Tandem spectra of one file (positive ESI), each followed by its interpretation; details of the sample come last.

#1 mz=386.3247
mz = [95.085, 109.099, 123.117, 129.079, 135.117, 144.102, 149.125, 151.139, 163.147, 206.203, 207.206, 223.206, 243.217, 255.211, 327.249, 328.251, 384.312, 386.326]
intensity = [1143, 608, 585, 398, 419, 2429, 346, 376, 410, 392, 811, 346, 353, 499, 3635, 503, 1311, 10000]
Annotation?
Ion formula C22H44NO4+; adduct and structure open. Eluted at 5.7 min.
Fragment ions: 95.085 = C7H11+ | 123.117 = C9H15+ | 135.117 = C10H15+ | 144.102 = C7H14NO2+ | 163.147 = C12H19+ | 223.206 = C15H27O+ | 255.211 = C19H27+ | 327.249 = C19H35O4+ | 386.326 = precursor

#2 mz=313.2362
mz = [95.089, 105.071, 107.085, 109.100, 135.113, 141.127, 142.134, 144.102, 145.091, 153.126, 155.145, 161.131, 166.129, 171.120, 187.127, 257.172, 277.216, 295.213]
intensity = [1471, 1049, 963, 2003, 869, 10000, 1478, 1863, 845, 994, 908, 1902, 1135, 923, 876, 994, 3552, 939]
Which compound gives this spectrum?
Ion formula C18H33O4+; adduct and structure open. Eluted at 4.8 min.
Fragment ions: 105.071 = C8H9+ | 107.085 = C8H11+ | 109.100 = C8H13+ | 141.127 = C9H17O+ | 153.126 = C10H17O+ | 161.131 = C12H17+ | 257.172 = C14H25O4+ | 277.216 = C18H29O2+

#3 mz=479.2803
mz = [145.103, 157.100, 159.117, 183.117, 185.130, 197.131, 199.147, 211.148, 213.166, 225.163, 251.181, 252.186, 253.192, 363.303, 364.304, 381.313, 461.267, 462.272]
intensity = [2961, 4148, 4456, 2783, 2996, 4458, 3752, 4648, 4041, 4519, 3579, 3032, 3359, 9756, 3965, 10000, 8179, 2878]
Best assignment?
Tentative composition C27H43O5S+. Eluted at 4.4 min.
Fragment ions: 145.103 = C8H17S+ | 157.100 = C12H13+ | 159.117 = C12H15+ | 183.117 = C14H15+ | 197.131 = C15H17+ | 199.147 = C15H19+ | 211.148 = C16H19+ | 213.166 = C13H25S+ | 225.163 = C17H21+ | 251.181 = C16H27S+ | 253.192 = C19H25+ | 381.313 = C27H41O+ | 461.267 = C27H41O4S+

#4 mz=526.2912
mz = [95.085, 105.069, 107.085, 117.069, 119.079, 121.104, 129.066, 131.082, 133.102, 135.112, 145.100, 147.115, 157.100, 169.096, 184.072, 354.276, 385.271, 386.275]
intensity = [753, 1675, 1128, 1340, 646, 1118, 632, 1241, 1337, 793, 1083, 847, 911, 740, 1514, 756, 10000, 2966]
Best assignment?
Ion formula C27H45NO7P+; adduct and structure open. Class: Glycerophospholipids. Eluted at 5.7 min.
Fragment ions: 95.085 = C7H11+ | 105.069 = C8H9+ | 107.085 = C8H11+ | 117.069 = C9H9+ | 145.100 = C11H13+ | 147.115 = C11H15+ | 157.100 = C12H13+ | 184.072 = C5H15NO4P+ | 385.271 = C25H37O3+

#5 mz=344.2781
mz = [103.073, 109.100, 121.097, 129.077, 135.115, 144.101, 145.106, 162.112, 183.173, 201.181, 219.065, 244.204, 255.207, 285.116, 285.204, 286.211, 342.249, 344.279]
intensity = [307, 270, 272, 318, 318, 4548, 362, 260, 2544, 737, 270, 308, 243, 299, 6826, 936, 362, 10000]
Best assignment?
Ion formula C19H38NO4+; adduct and structure open. Class: Fatty Acyls. Eluted at 5.1 min.
Fragment ions: 135.115 = C10H15+ | 144.101 = C7H14NO2+ | 183.173 = C12H23O+ | 244.204 = C17H26N+ | 285.204 = C16H29O4+ | 344.279 = precursor

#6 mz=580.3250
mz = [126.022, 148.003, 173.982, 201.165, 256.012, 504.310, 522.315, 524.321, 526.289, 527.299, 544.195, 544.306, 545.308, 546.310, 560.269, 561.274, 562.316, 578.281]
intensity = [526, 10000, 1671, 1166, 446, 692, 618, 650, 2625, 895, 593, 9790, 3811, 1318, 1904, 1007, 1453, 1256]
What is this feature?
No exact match. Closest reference: taurohyocholic acid, CC(CCC(=O)NCCS(=O)(=O)O)C1CCC2C3C(O)C(O)C4CC(O)CCC4(C)C3CCC12C ([M+Na]+ 538.2809), shifted by +42.0470 (+C3H6). Ion C29H51NNaO7S+, neutral C29H51NO7S. Treat the relationship as a lead only. Eluted at 4.6 min.
Fragment ions: 126.022 = C2H8NO3S+ | 562.316 = C29H49NNaO6S+

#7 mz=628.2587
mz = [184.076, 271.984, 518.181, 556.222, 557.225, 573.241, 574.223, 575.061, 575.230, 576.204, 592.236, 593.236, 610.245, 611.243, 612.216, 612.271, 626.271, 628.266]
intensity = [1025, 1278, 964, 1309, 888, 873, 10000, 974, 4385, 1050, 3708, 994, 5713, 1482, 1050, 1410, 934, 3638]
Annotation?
Formula only (level 4): ion C34H41F2NO6P+; adduct uncertain. Eluted at 4.0 min.
Fragment ions: 576.204 = C33H33F2NO4P+ | 610.245 = C34H39F2NO5P+ | 628.266 = precursor

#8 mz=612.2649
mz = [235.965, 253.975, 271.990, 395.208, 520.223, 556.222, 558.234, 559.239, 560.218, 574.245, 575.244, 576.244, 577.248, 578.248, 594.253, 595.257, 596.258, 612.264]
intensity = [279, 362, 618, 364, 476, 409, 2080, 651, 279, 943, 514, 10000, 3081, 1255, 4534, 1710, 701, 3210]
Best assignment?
Level 4: C32H39FN3O6P | [M+H]+. Eluted at 4.9 min.
Fragment ions: 556.222 = C30H36FNO6P+ | 576.244 = C32H36FN3O4P+ | 594.253 = C32H38FN3O5P+ | 612.264 = precursor

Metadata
Source given for the study: animalia
Mass spectrometer: maXis
Preparation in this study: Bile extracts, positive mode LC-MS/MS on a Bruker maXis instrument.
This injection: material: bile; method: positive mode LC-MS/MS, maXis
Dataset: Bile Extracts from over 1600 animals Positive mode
Keywords: Bile Acids, Animals, Bile Salts
